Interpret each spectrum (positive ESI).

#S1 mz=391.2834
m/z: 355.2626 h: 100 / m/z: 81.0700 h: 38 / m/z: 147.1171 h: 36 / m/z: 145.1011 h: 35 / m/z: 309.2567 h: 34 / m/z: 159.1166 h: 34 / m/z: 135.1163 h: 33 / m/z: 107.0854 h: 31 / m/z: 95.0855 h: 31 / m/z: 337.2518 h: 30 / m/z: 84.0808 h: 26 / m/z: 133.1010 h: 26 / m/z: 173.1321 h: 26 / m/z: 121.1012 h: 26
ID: Peaks explained: 355.2626 C24H35O2+, 147.1171 C11H15+, 81.0700 C6H9+. The ion is best explained as C24H39O4+. tR 258 s.

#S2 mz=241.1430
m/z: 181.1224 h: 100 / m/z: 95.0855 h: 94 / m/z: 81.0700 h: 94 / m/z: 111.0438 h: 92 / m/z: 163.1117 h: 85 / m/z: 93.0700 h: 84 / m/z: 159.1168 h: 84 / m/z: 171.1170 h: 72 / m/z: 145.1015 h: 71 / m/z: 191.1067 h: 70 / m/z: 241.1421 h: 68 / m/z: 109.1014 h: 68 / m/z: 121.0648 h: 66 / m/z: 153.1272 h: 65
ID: Peaks explained: 181.1224 C11H17O2+, 111.0438 C6H7O2+, 95.0855 C7H11+, 81.0700 C6H9+. Ion C13H21O4+, likely [M+H]+ of C13H20O4; structure open. tR 259 s.
Ranked candidates for C13H20O4 [M+H]+: 2-heptyl-4-methylidene-5-oxooxolane-3-carboxylic acid, C=C1C(=O)OC(CCCCCCC)C1C(=O)O, p=0.06 | methyl 7-(3-hydroxy-5-oxocyclopenten-1-yl)heptanoate, COC(=O)CCCCCCC1=CC(O)CC1=O, p=0.04 | none of these, p=0.90

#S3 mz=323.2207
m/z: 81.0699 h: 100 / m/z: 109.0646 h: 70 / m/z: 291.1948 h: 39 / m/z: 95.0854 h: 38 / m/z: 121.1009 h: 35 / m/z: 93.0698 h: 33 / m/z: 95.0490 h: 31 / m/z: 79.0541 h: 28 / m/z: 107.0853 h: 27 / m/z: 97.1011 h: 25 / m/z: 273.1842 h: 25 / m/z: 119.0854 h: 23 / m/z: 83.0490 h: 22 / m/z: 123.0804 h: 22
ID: Assigned ions: 121.1009 C9H13+, 109.0646 C7H9O+, 95.0854 C7H11+, 95.0490 C6H7O+, 93.0698 C7H9+, 81.0699 C6H9+. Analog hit: FA 18:3;O2 | [M+H-H2O]+ | delta +30.0106 | +CH2O. Ion formula C19H31O4+. The formula is firmer than the structure. tR 253 s.

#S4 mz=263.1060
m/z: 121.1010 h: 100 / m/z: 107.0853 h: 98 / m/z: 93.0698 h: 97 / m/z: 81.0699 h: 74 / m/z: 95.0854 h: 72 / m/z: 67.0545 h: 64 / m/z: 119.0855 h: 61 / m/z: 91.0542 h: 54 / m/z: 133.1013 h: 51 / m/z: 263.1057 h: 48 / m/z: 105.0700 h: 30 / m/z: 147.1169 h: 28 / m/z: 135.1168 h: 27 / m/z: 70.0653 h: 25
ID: Main product ions: 93.0698 C7H9+, 91.0542 C7H7+, 81.0699 C6H9+, 67.0545 C5H7+. Level 4: C18H15O2+. tR 256 s.

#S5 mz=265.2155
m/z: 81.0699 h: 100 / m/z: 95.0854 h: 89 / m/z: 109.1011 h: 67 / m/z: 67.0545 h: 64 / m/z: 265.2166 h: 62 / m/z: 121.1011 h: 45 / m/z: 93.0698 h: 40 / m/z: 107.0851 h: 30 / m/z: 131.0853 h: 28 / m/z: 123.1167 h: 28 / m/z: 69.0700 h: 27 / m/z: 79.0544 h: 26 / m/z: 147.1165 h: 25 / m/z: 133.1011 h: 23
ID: Main product ions: 95.0854 C7H11+, 81.0699 C6H9+. Ion formula C17H29O2+; adduct and structure open. tR 257 s.

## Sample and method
Source: Mus musculus
Mass spectrometer: Q Exactive
Latitude and longitude as deposited: 42.06 N, 87.67 W
Method: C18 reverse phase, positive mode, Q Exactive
Treatment: BBS (control)
Material: stool
Extract: methanol-water (1:1)
Sleep: sleep deprivation
Strain: C57BL/6N
Time: post stress
Title: ONR Primary - Stool
Tags: sleep, GNPS, ONR, Stool, Metabolomics
